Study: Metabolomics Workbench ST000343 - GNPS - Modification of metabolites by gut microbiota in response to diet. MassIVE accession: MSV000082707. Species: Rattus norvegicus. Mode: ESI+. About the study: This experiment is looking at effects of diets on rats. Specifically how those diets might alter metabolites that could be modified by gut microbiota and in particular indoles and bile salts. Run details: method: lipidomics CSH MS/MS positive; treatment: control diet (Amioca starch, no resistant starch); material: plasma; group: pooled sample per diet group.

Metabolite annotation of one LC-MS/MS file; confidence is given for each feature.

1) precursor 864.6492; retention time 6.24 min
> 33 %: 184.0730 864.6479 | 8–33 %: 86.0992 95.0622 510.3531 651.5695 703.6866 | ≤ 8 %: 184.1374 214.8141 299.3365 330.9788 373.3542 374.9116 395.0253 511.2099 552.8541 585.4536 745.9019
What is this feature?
PC 42:5, C50H90NO8P, [M+H]+; phosphatidylcholine by its class-specific fragments. Only the total of carbons and double bonds is known.
Peak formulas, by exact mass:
m/z 184.0730 C5H15NO4P+
m/z 510.3531 C25H53NO7P+
m/z 651.5695 C44H75O3+
m/z 864.6479 C50H91NO8P+ (precursor)

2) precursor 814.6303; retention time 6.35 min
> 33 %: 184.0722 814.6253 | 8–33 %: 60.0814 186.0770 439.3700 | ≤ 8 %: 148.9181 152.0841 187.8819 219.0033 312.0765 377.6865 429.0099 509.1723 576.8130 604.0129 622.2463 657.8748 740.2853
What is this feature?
phosphatidylcholine; PC 38:2; C46H88NO8P; [M+H]+. Sum composition; the individual chains are not resolved.
Peak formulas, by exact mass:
m/z 60.0814 C3H10N+
m/z 184.0722 C5H15NO4P+
m/z 814.6253 C46H89NO8P+ (precursor)

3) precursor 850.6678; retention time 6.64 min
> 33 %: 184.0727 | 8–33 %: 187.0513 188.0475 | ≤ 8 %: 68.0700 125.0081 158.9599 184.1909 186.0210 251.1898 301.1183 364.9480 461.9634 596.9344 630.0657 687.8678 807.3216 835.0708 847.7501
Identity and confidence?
Lipid: PC O-42:5 (C50H92NO7P, [M+H]+).
Peak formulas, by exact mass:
m/z 184.0727 C5H15NO4P+
m/z 187.0513 C8H12O3P+
m/z 188.0475 C7H11NO3P+
m/z 301.1183 C14H22O5P+
